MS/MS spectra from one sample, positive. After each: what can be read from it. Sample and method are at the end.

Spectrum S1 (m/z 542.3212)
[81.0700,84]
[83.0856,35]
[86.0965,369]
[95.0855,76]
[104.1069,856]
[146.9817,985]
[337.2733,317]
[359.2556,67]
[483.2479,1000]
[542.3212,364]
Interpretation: C26H50NNaO7P+; most likely C26H50NO7P as [M+Na]+. No structure assigned. Likely class: Glycerophospholipids. (p = 0.97). Eluted at 302 s.
Annotated peaks: 542.3212 C26H50NNaO7P+ precursor; 483.2479 C23H41NaO7P+ (C3H9N lost); 146.9817 C2H5NaO4P+; 104.1069 C5H14NO+; 95.0855 C7H11+; 86.0965 C5H12N+; 81.0700 C6H9+

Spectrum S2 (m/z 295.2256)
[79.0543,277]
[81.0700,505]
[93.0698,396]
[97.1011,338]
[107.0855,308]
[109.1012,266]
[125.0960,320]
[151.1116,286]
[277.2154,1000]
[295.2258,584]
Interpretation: Ion formula C18H31O3+; adduct and structure open. (p = 0.99). Eluted at 298 s.
Annotated peaks: 295.2258 C18H31O3+ precursor; 277.2154 C18H29O2+ (H2O lost); 151.1116 C10H15O+; 125.0960 C8H13O+; 109.1012 C8H13+; 107.0855 C8H11+; 97.1011 C7H13+; 93.0698 C7H9+; 81.0700 C6H9+; 79.0543 C6H7+

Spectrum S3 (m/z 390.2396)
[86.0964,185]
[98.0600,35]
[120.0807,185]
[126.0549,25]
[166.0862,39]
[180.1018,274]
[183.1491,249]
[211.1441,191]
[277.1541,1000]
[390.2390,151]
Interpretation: C21H32N3O4+; most likely C21H31N3O4 as [M+H]+. No structure assigned. (p = 1.00). Eluted at 183 s.
Annotated peaks: 390.2390 C21H32N3O4+ precursor; 277.1541 C15H21N2O3+; 211.1441 C11H19N2O2+; 183.1491 C10H19N2O+; 180.1018 C10H14NO2+; 120.0807 C8H10N+; 86.0964 C5H12N+
Candidates for C21H31N3O4 [M+H]+, with the chance of each: 18% COC(=O)C(Cc1ccccc1)NC(=O)C1CCCN1C(=O)C(N)CC(C)C (in silico); 3% CCC(C)C(N)C(=O)N1CCCC1C(=O)NC(Cc1ccccc1)C(=O)OC (in silico); 79% not listed

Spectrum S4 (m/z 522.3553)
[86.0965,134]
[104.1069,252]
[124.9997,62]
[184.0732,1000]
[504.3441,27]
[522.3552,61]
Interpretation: [M+H]+ of LPC 18:1, C26H52NO7P (rule-based lipid annotation). Double-bond position and branching are not determined. Eluted at 312 s.
Annotated peaks: 522.3552 C26H53NO7P+ precursor; 184.0732 C5H15NO4P+; 124.9997 C2H6O4P+; 104.1069 C5H14NO+; 86.0965 C5H12N+

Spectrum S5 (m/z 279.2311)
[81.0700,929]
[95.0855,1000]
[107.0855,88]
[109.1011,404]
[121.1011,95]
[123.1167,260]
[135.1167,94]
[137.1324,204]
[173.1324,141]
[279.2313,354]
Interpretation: FA 18:3, C18H30O2, [M+H]+ (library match). The chain is known only by its carbons and double bonds. Eluted at 313 s.
Annotated peaks: 279.2313 C18H31O2+ precursor; 137.1324 C10H17+; 135.1167 C10H15+; 123.1167 C9H15+; 121.1011 C9H13+; 109.1011 C8H13+; 107.0855 C8H11+; 95.0855 C7H11+; 81.0700 C6H9+

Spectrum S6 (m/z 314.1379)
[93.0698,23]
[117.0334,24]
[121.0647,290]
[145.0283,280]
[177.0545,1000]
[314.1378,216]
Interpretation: feruloyltyramine, C18H19NO4, [M+H]+, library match (level 2). SMILES COc1cc(C=CC(=O)NCCc2ccc(O)cc2)ccc1O. Eluted at 191 s.
Annotated peaks: 314.1378 C18H20NO4+ precursor; 177.0545 C10H9O3+ feruloyl acylium; 145.0283 C9H5O2+; 121.0647 C8H9O+ (piece *CCc1ccc(O)cc1); 117.0334 C8H5O+; 93.0698 C7H9+

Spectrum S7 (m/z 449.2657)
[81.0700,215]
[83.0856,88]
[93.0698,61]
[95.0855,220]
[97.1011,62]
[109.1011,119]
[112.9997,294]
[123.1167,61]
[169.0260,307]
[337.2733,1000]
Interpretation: C22H42O7P+; most likely C22H41O7P as [M+H]+. No structure assigned. (p = 0.97). Eluted at 316 s.
Annotated peaks: 337.2733 C21H37O3+; 169.0260 C4H10O5P+; 123.1167 C9H15+; 112.9997 CH6O4P+; 109.1011 C8H13+; 97.1011 C7H13+; 95.0855 C7H11+; 93.0698 C7H9+; 83.0856 C6H11+; 81.0700 C6H9+
Candidates for C22H41O7P [M+H]+, with the chance of each: 44% CCCCCC=CCC=CCCCCCCCC(=O)OCC(O)COP(=O)(O)OC; 5% CCCCCC=CCC=CCCCCCCCC(=O)OC(CO)COP(=O)(O)OC (in silico); 51% not listed

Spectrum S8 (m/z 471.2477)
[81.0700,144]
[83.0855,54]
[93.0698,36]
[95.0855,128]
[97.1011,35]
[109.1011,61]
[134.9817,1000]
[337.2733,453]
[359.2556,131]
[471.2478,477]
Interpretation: C22H41NaO7P+; most likely C22H41O7P as [M+Na]+. No structure assigned. (p = 0.94). Eluted at 316 s.
Annotated peaks: 471.2478 C22H41NaO7P+ precursor; 359.2556 C21H36NaO3+; 134.9817 CH5NaO4P+; 109.1011 C8H13+; 95.0855 C7H11+; 83.0855 C6H11+; 81.0700 C6H9+
Candidates for C22H41O7P [M+Na]+, with the chance of each: 43% CCCCCC=CCC=CCCCCCCCC(=O)OCC(O)COP(=O)(O)OC; 6% CCCCCC=CCC=CCCCCCCCC(=O)OC(CO)COP(=O)(O)OC (in silico); 51% not listed

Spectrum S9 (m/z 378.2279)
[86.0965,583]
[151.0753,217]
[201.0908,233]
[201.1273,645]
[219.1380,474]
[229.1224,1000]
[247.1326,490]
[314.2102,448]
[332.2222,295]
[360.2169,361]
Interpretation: C21H32NO5+; most likely C21H31NO5 as [M+H]+. No structure assigned. (p = 0.97). Eluted at 217 s.
Annotated peaks: 360.2169 C21H30NO4+ (H2O lost); 332.2222 C20H30NO3+ (CH2O2 lost); 314.2102 C20H28NO2+ (CH2O2 + H2O lost); 247.1326 C15H19O3+; 229.1224 C15H17O2+; 219.1380 C14H19O2+; 201.1273 C14H17O+; 201.0908 C13H13O2+; 151.0753 C9H11O2+; 86.0965 C5H12N+

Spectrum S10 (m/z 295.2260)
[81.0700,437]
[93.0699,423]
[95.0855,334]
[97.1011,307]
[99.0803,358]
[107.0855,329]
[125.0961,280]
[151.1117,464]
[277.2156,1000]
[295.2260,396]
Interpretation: Ion formula C18H31O3+; adduct and structure open. Possibly formed in the source. (p = 1.00). Eluted at 228 s.
Annotated peaks: 295.2260 C18H31O3+ precursor; 277.2156 C18H29O2+ (H2O lost); 151.1117 C10H15O+; 125.0961 C8H13O+; 107.0855 C8H11+; 99.0803 C6H11O+; 97.1011 C7H13+; 95.0855 C7H11+; 93.0699 C7H9+; 81.0700 C6H9+

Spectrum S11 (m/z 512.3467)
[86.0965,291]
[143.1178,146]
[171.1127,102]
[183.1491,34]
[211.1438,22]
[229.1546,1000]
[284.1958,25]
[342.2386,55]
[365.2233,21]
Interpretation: C25H46N5O6+; most likely C25H45N5O6 as [M+H]+. No structure assigned. (p = 0.99). Eluted at 183 s.
Annotated peaks: 342.2386 C17H32N3O4+; 229.1546 C11H21N2O3+; 171.1127 C8H15N2O2+; 143.1178 C7H15N2O+; 86.0965 C5H12N+

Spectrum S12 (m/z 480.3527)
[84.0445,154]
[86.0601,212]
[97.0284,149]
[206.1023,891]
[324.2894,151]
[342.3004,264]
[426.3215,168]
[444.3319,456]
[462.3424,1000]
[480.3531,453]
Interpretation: C24H50NO8+; most likely C24H49NO8 as [M+H]+. No structure assigned. (p = 0.98). Eluted at 286 s.
Annotated peaks: 480.3531 C24H50NO8+ precursor; 462.3424 C24H48NO7+ (H2O lost); 444.3319 C24H46NO6+ (2 H2O lost); 426.3215 C24H44NO5+ (3 H2O lost); 342.3004 C20H40NO3+; 206.1023 C8H16NO5+; 97.0284 C5H5O2+; 86.0601 C4H8NO+; 84.0445 C4H6NO+

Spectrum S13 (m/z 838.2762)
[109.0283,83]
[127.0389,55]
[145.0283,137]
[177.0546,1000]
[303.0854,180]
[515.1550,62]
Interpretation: Smiglaside C (Not validated), COc1cc(C=CC(=O)OCC2OC(CO)(OC3OC(COC(C)=O)C(OC(C)=O)C(O)C3OC(C)=O)C(OC(=O)C=Cc3ccc(O)c(OC)c3)C2O)ccc1O or a close isomer (C38H44O20, [M+NH4]+). Likely class: Carboxylic acids and derivatives. (p = 0.99). Eluted at 226 s.
Annotated peaks: 515.1550 C26H27O11+; 303.0854 C16H15O6+; 177.0546 C10H9O3+; 145.0283 C9H5O2+; 127.0389 C6H7O3+; 109.0283 C6H5O2+
Candidates for C38H44O20 [M+NH4]+, with the chance of each: 35% Smiglaside C (Not validated), COc1cc(C=CC(=O)OCC2OC(CO)(OC3OC(COC(C)=O)C(OC(C)=O)C(O)C3OC(C)=O)C(OC(=O)C=Cc3ccc(O)c(OC)c3)C2O)ccc1O; 3% COc1cc(C=CC(=O)OCC2OC(COC(C)=O)(OC3OC(COC(C)=O)C(O)C(O)C3O)C(OC(=O)C=Cc3ccc(O)c(OC)c3)C2OC(C)=O)ccc1O; 62% not listed

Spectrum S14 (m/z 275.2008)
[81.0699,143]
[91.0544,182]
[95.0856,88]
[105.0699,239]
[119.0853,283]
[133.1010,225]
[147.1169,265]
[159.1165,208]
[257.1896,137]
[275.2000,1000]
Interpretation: Ion formula C18H27O2+; adduct and structure open. (p = 1.00). Eluted at 275 s.
Annotated peaks: 275.2000 C18H27O2+ precursor; 257.1896 C18H25O+ (H2O lost); 159.1165 C12H15+; 147.1169 C11H15+; 133.1010 C10H13+; 119.0853 C9H11+; 105.0699 C8H9+; 95.0856 C7H11+; 91.0544 C7H7+; 81.0699 C6H9+

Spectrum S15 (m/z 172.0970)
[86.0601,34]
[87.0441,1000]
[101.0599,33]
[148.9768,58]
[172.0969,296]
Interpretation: Ion formula C8H14NO3+; adduct and structure open. (p = 0.97). Eluted at 239 s.
Annotated peaks: 172.0969 C8H14NO3+ precursor; 87.0441 C4H7O2+ (C4H7NO lost)

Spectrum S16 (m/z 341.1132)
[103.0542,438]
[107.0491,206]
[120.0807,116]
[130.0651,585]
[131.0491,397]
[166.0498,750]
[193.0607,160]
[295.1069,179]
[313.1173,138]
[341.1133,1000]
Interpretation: Ion formula probably C18H17N2O5+. (p = 0.66). Eluted at 190 s.
Annotated peaks: 341.1133 C18H17N2O5+ precursor; 313.1173 C17H17N2O4+ (CO lost); 295.1069 C17H15N2O3+ (CH2O2 lost); 193.0607 C9H9N2O3+; 166.0498 C8H8NO3+; 131.0491 C9H7O+; 130.0651 C9H8N+; 120.0807 C8H10N+; 107.0491 C7H7O+; 103.0542 C8H7+

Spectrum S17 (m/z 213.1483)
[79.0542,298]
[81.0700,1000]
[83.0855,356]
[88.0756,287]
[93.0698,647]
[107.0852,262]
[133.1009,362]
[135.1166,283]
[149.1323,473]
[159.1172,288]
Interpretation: Ion formula C12H21O3+; adduct and structure open. (p = 1.00). Eluted at 231 s.
Annotated peaks: 159.1172 C12H15+ (3 H2O lost); 149.1323 C11H17+ (CH2O2 + H2O lost); 135.1166 C10H15+ (C2H6O3 lost); 133.1009 C10H13+ (C2H8O3 lost); 107.0852 C8H11+; 93.0698 C7H9+; 83.0855 C6H11+; 81.0700 C6H9+; 79.0542 C6H7+

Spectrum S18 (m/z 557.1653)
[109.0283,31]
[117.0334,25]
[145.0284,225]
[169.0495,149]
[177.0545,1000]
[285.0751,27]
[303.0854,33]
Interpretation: Ion formula C28H29O12+; adduct and structure open. (p = 0.91). Eluted at 252 s.
Annotated peaks: 177.0545 C10H9O3+; 169.0495 C8H9O4+; 145.0284 C9H5O2+

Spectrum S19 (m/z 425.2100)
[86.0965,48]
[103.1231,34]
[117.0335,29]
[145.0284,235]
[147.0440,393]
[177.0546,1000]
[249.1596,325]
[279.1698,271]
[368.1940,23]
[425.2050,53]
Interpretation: C24H29N2O5+; most likely C24H28N2O5 as [M+H]+. No structure assigned. (p = 1.00). Eluted at 202 s.
Annotated peaks: 425.2050 C24H29N2O5+ precursor; 279.1698 C15H23N2O3+; 249.1596 C14H21N2O2+; 177.0546 C10H9O3+; 147.0440 C9H7O2+; 145.0284 C9H5O2+; 86.0965 C5H12N+
Candidates for C24H28N2O5 [M+H]+, with the chance of each: 22% COc1cc(C=CC(=O)NCCCCCNC(=O)C=Cc2ccc(O)cc2)ccc1O (in silico); 78% not listed

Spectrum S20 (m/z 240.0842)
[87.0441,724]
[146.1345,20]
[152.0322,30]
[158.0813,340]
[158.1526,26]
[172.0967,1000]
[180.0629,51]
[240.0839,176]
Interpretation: C9H15NNaO5+; most likely C9H15NO5 as [M+Na]+. No structure assigned. Likely class: Carboxylic acids and derivatives. This ion alone may not settle the call. (p = 0.92). Eluted at 262 s.
Annotated peaks: 240.0839 C9H15NNaO5+ precursor; 180.0629 C7H11NNaO3+ (C2H4O2 lost); 172.0967 C8H14NO3+ (CHNaO2 lost); 158.0813 C7H12NO3+ (C2H3NaO2 lost); 87.0441 C4H7O2+

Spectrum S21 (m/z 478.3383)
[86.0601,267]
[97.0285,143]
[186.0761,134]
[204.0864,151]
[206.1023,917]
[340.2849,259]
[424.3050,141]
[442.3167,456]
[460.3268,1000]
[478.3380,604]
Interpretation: C24H48NO8+; most likely C24H47NO8 as [M+H]+. No structure assigned. (p = 0.96). Eluted at 272 s.
Annotated peaks: 478.3380 C24H48NO8+ precursor; 460.3268 C24H46NO7+ (H2O lost); 442.3167 C24H44NO6+ (2 H2O lost); 424.3050 C24H42NO5+ (3 H2O lost); 340.2849 C20H38NO3+; 206.1023 C8H16NO5+; 204.0864 C8H14NO5+; 186.0761 C8H12NO4+; 97.0285 C5H5O2+; 86.0601 C4H8NO+

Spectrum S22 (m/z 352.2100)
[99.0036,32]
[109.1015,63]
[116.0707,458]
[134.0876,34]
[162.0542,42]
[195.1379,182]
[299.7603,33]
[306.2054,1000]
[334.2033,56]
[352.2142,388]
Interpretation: C19H30NO5+; most likely C19H29NO5 as [M+H]+. No structure assigned. (p = 0.94). Eluted at 240 s.
Annotated peaks: 352.2142 C19H30NO5+ precursor; 334.2033 C19H28NO4+ (H2O lost); 306.2054 C18H28NO3+ (CH2O2 lost); 195.1379 C12H19O2+; 162.0542 C9H8NO2+; 116.0707 C5H10NO2+; 109.1015 C8H13+

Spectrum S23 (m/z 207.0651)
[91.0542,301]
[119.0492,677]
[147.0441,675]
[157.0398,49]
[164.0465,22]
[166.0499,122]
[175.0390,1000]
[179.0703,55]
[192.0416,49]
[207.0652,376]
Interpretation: Ion formula C11H11O4+; adduct and structure open. (p = 1.00). Eluted at 192 s.
Annotated peaks: 207.0652 C11H11O4+ precursor; 179.0703 C10H11O3+ (CO lost); 175.0390 C10H7O3+ (CH4O lost); 147.0441 C9H7O2+ (C2H4O2 lost); 119.0492 C8H7O+ (C3H4O3 lost); 91.0542 C7H7+

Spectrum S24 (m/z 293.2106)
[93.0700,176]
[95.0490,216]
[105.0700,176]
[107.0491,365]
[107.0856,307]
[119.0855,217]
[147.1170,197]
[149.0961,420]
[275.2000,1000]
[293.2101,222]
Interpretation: Ion formula C18H29O3+; adduct and structure open. (p = 1.00). Eluted at 275 s.
Annotated peaks: 293.2101 C18H29O3+ precursor; 275.2000 C18H27O2+ (H2O lost); 149.0961 C10H13O+; 147.1170 C11H15+; 119.0855 C9H11+; 107.0856 C8H11+; 107.0491 C7H7O+; 105.0700 C8H9+; 95.0490 C6H7O+; 93.0700 C7H9+

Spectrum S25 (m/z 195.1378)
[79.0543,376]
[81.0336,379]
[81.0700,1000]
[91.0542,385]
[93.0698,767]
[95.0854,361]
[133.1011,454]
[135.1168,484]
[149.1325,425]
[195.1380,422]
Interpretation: Ion formula C12H19O2+; adduct and structure open. (p = 1.00). Eluted at 249 s.
Annotated peaks: 195.1380 C12H19O2+ precursor; 149.1325 C11H17+ (CH2O2 lost); 135.1168 C10H15+ (C2H4O2 lost); 133.1011 C10H13+ (C2H6O2 lost); 95.0854 C7H11+; 93.0698 C7H9+; 91.0542 C7H7+; 81.0700 C6H9+; 81.0336 C5H5O+; 79.0543 C6H7+

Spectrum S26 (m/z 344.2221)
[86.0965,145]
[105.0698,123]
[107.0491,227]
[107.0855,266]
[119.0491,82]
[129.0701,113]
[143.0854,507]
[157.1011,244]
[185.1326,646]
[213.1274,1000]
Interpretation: Ion formula C21H30NO3+; adduct and structure open. (p = 0.93). Eluted at 214 s.
Annotated peaks: 213.1274 C15H17O+; 185.1326 C14H17+; 157.1011 C12H13+; 143.0854 C11H11+; 129.0701 C10H9+; 119.0491 C8H7O+; 107.0855 C8H11+; 107.0491 C7H7O+; 105.0698 C8H9+; 86.0965 C5H12N+

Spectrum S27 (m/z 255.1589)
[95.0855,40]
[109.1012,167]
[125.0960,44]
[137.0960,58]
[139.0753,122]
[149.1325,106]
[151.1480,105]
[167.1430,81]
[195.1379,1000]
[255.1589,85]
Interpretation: Ion formula C14H23O4+; adduct and structure open. (p = 0.99). Eluted at 252 s.
Annotated peaks: 255.1589 C14H23O4+ precursor; 195.1379 C12H19O2+ (C2H4O2 lost); 167.1430 C11H19O+ (C3H4O3 lost); 151.1480 C11H19+; 149.1325 C11H17+; 139.0753 C8H11O2+; 137.0960 C9H13O+; 125.0960 C8H13O+; 109.1012 C8H13+; 95.0855 C7H11+

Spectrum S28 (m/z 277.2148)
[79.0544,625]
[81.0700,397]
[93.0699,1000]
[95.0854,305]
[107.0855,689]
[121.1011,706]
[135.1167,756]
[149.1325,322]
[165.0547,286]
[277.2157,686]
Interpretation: Ion formula C18H29O2+; adduct and structure open. (p = 1.00). Eluted at 306 s.
Annotated peaks: 277.2157 C18H29O2+ precursor; 149.1325 C11H17+; 135.1167 C10H15+; 121.1011 C9H13+; 107.0855 C8H11+; 95.0854 C7H11+; 93.0699 C7H9+; 81.0700 C6H9+; 79.0544 C6H7+

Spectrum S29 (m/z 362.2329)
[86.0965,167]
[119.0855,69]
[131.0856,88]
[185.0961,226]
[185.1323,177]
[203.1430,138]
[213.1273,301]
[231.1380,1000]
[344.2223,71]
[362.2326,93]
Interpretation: Ion formula C21H32NO4+; adduct and structure open. (p = 1.00). Eluted at 204 s.
Annotated peaks: 362.2326 C21H32NO4+ precursor; 344.2223 C21H30NO3+ (H2O lost); 231.1380 C15H19O2+; 213.1273 C15H17O+; 203.1430 C14H19O+; 185.1323 C14H17+; 185.0961 C13H13O+; 131.0856 C10H11+; 119.0855 C9H11+; 86.0965 C5H12N+

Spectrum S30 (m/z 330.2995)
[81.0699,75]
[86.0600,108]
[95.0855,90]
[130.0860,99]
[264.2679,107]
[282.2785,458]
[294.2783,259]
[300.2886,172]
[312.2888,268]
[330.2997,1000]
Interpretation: Ion formula C19H40NO3+; adduct and structure open. (p = 0.99). Eluted at 306 s.
Annotated peaks: 330.2997 C19H40NO3+ precursor; 312.2888 C19H38NO2+ (H2O lost); 300.2886 C18H38NO2+ (CH2O lost); 294.2783 C19H36NO+ (2 H2O lost); 282.2785 C18H36NO+ (CH4O2 lost); 264.2679 C18H34N+ (CH6O3 lost); 130.0860 C6H12NO2+; 95.0855 C7H11+; 86.0600 C4H8NO+; 81.0699 C6H9+

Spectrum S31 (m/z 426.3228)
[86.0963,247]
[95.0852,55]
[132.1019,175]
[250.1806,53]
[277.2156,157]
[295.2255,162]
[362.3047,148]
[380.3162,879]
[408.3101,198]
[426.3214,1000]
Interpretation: Ion formula C24H44NO5+; adduct and structure open. (p = 0.99). Eluted at 266 s.
Annotated peaks: 426.3214 C24H44NO5+ precursor; 408.3101 C24H42NO4+ (H2O lost); 380.3162 C23H42NO3+ (CH2O2 lost); 362.3047 C23H40NO2+ (CH2O2 + H2O lost); 295.2255 C18H31O3+; 277.2156 C18H29O2+; 250.1806 C15H24NO2+; 132.1019 C6H14NO2+; 95.0852 C7H11+; 86.0963 C5H12N+

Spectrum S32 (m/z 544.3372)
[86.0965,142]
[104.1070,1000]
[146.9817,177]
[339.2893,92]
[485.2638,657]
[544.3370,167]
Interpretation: Lipid LPC 18:1 (C26H52NO7P, [M+Na]+), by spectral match. Eluted at 314 s.
Annotated peaks: 544.3370 C26H52NNaO7P+ precursor; 485.2638 C23H43NaO7P+ (C3H9N lost); 146.9817 C2H5NaO4P+; 104.1070 C5H14NO+; 86.0965 C5H12N+

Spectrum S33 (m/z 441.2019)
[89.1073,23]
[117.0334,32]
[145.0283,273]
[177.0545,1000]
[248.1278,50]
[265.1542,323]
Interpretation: Level 2: Diferuloyl putrescine | C24H28N2O6 | [M+H]+ | COc1cc(C=CC(=O)NCCCCNC(=O)C=Cc2ccc(O)c(OC)c2)ccc1O. Eluted at 189 s.
Annotated peaks: 265.1542 C14H21N2O3+ (piece *NCCCCNC(=O)C=Cc1ccc(O)c(OC)c1); 248.1278 C14H18NO3+ (piece *CCCCNC(=O)C=Cc1ccc(O)c(OC)c1); 177.0545 C10H9O3+ feruloyl acylium; 145.0283 C9H5O2+; 117.0334 C8H5O+

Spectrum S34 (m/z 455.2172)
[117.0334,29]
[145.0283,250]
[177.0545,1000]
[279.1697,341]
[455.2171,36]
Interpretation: C25H31N2O6+; most likely C25H30N2O6 as [M+H]+. No structure assigned. (p = 1.00). Eluted at 203 s.
Annotated peaks: 455.2171 C25H31N2O6+ precursor; 279.1697 C15H23N2O3+; 177.0545 C10H9O3+; 145.0283 C9H5O2+
Candidates for C25H30N2O6 [M+H]+, with the chance of each: 21% COc1cc(C=CC(=O)NCCCCCNC(=O)C=Cc2ccc(O)c(OC)c2)ccc1O (in silico); 79% not listed

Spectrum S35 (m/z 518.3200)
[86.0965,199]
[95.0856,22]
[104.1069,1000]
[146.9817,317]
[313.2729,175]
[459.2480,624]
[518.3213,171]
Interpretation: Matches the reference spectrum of LPC 16:0: C24H50NO7P, ion [M+Na]+. Eluted at 308 s.
Annotated peaks: 518.3213 C24H50NNaO7P+ precursor; 459.2480 C21H41NaO7P+ (C3H9N lost); 313.2729 C19H37O3+; 146.9817 C2H5NaO4P+; 104.1069 C5H14NO+; 95.0856 C7H11+; 86.0965 C5H12N+

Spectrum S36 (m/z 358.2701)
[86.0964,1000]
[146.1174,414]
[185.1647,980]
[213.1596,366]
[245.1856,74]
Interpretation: C18H36N3O4+; most likely C18H35N3O4 as [M+H]+. No structure assigned. (p = 0.98). Eluted at 184 s.
Annotated peaks: 245.1856 C12H25N2O3+; 213.1596 C11H21N2O2+; 185.1647 C10H21N2O+; 146.1174 C7H16NO2+; 86.0964 C5H12N+

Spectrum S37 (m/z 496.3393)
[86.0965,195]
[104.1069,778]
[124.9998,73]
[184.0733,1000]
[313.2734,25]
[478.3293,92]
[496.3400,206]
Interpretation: [M+H]+ of LPC 16:0, C24H50NO7P (rule-based lipid annotation). Eluted at 313 s.
Annotated peaks: 496.3400 C24H51NO7P+ precursor; 478.3293 C24H49NO6P+ (H2O lost); 184.0733 C5H15NO4P+; 124.9998 C2H6O4P+; 104.1069 C5H14NO+; 86.0965 C5H12N+

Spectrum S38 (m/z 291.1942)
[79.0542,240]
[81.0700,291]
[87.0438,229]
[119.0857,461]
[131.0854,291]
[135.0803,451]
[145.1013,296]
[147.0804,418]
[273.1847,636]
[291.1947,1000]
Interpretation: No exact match. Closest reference: FA 18:2;O3 ([M+H-2H2O]+ 293.2111), shifted by -2.0157 (-H2). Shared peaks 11, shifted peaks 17. Ion formula C18H27O3+. The formula is firmer than the structure. Eluted at 255 s.
Annotated peaks: 291.1947 C18H27O3+ precursor; 273.1847 C18H25O2+ (H2O lost); 147.0804 C10H11O+; 145.1013 C11H13+; 135.0803 C9H11O+; 131.0854 C10H11+; 119.0857 C9H11+; 81.0700 C6H9+; 79.0542 C6H7+

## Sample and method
Organism: Zea mays, Bacillus subtilis
Mass spectrometer: Q-Exactive
Preparation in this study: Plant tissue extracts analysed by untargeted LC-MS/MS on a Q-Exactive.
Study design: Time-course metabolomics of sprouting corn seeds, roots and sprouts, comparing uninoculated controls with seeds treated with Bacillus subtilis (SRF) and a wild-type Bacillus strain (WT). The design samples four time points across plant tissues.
Material: seed
Time: time point T3
Data set: Corn Time Laps II
